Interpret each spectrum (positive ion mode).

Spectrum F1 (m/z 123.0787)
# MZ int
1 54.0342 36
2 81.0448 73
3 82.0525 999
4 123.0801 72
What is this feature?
Not annotated. Elutes at 556 s.

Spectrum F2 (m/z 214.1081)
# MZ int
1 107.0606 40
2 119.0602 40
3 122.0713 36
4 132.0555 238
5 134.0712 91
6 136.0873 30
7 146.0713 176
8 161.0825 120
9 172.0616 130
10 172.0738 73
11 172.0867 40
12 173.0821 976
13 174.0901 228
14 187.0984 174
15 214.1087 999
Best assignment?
Composition C11H12N5+; not identified further. Elutes at 559 s.
Fragment ions: m/z 107.0606 C6H7N2+ | m/z 119.0602 C7H7N2+ loss of C4H5N3 | m/z 132.0555 C7H6N3+ loss of C4H6N2 | m/z 134.0712 C7H8N3+ loss of C4H4N2 | m/z 146.0713 C8H8N3+ loss of C3H4N2 | m/z 161.0825 C8H9N4+ loss of C3H3N | m/z 172.0616 C8H6N5+ loss of C3H6 | m/z 172.0867 C10H10N3+ loss of CH2N2 | m/z 173.0821 C9H9N4+ loss of C2H3N | m/z 174.0901 C9H10N4+• | m/z 187.0984 C10H11N4+ loss of HCN | m/z 214.1087 C11H12N5+ (precursor)

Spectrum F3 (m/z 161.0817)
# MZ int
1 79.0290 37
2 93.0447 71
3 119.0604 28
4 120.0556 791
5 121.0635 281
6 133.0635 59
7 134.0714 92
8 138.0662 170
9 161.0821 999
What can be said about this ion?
Composition C8H9N4+; not identified further. Elutes at 560 s.
Fragment ions: m/z 79.0290 C4H3N2+ loss of C4H6N2 | m/z 93.0447 C5H5N2+ loss of C3H4N2 | m/z 120.0556 C6H6N3+ loss of C2H3N | m/z 121.0635 C6H7N3+• | m/z 134.0714 C7H8N3+ loss of HCN | m/z 161.0821 C8H9N4+ (precursor)

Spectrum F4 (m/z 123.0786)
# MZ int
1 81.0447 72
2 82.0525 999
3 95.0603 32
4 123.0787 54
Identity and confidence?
Not annotated. Elutes at 562 s.

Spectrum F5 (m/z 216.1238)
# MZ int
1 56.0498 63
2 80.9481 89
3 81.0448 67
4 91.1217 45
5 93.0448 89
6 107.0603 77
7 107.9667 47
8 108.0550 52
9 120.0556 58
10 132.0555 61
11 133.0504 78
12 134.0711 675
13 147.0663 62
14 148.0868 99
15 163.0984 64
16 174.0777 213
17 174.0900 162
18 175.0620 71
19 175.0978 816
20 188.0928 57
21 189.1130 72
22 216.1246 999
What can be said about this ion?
Composition C11H14N5+; not identified further. Elutes at 565 s.
Fragment ions: m/z 56.0498 C3H6N+ | m/z 81.0448 C4H5N2+ | m/z 93.0448 C5H5N2+ | m/z 107.0603 C6H7N2+ | m/z 108.0550 C5H6N3+ | m/z 120.0556 C6H6N3+ loss of C5H8N2 | m/z 132.0555 C7H6N3+ loss of C4H8N2 | m/z 133.0504 C6H5N4+ loss of C5H9N | m/z 134.0711 C7H8N3+ loss of C4H6N2 | m/z 147.0663 C7H7N4+ loss of C4H7N | m/z 148.0868 C8H10N3+ loss of C3H4N2 | m/z 163.0984 C8H11N4+ loss of C3H3N | m/z 174.0777 C8H8N5+ loss of C3H6 | m/z 174.0900 C9H10N4+• | m/z 175.0978 C9H11N4+ loss of C2H3N | m/z 188.0928 C9H10N5+ loss of C2H4 | m/z 189.1130 C10H13N4+ loss of HCN | m/z 216.1246 C11H14N5+ (precursor)

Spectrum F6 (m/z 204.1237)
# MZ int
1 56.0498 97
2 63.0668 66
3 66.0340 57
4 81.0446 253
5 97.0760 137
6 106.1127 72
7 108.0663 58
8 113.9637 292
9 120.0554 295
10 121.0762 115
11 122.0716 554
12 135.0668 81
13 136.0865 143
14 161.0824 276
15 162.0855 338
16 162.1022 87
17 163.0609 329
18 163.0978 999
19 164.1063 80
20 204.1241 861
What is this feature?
Composition C10H14N5+; not identified further. Elutes at 566 s.
Fragment ions: m/z 56.0498 C3H6N+ | m/z 66.0340 C4H4N+ | m/z 81.0446 C4H5N2+ | m/z 97.0760 C5H9N2+ | m/z 120.0554 C6H6N3+ loss of C4H8N2 | m/z 121.0762 C7H9N2+ loss of C3H5N3 | m/z 122.0716 C6H8N3+ loss of C4H6N2 | m/z 135.0668 C6H7N4+ loss of C4H7N | m/z 136.0865 C7H10N3+ loss of C3H4N2 | m/z 161.0824 C8H9N4+ loss of C2H5N | m/z 162.1022 C9H12N3+ loss of CH2N2 | m/z 163.0978 C8H11N4+ loss of C2H3N | m/z 204.1241 C10H14N5+ (precursor)

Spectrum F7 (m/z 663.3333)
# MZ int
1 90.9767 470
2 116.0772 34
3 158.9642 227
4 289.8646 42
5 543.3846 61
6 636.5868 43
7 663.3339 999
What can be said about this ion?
Unknown. Elutes at 567 s.

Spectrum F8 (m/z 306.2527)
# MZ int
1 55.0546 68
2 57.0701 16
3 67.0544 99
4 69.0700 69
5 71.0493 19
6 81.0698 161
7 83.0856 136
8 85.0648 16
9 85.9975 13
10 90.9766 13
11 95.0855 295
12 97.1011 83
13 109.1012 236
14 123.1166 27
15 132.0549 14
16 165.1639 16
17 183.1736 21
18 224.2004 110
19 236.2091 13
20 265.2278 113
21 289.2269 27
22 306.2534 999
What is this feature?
Composition C18H32N3O+; not identified further. Elutes at 568 s.
Fragment ions: m/z 55.0546 C4H7+ | m/z 57.0701 C4H9+ | m/z 67.0544 C5H7+ | m/z 69.0700 C5H9+ | m/z 71.0493 C4H7O+ | m/z 81.0698 C6H9+ | m/z 83.0856 C6H11+ | m/z 85.0648 C5H9O+ | m/z 95.0855 C7H11+ | m/z 97.1011 C7H13+ | m/z 109.1012 C8H13+ | m/z 123.1166 C9H15+ | m/z 132.0549 C7H6N3+ | m/z 165.1639 C12H21+ | m/z 183.1736 C12H23O+ | m/z 224.2004 C14H26NO+ loss of C4H6N2 | m/z 265.2278 C16H29N2O+ loss of C2H3N | m/z 289.2269 C18H29N2O+ loss of NH3 | m/z 306.2534 C18H32N3O+ (precursor)

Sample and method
Sample origin: Felis chaus
Mass spectrometer: Q Exactive
Preparation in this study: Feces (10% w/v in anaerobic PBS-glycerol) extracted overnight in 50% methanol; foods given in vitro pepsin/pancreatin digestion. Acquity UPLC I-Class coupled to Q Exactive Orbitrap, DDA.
Extract: 50% methanol
Material: feces
Method: LC-MS/MS, Q Exactive, DDA
Title: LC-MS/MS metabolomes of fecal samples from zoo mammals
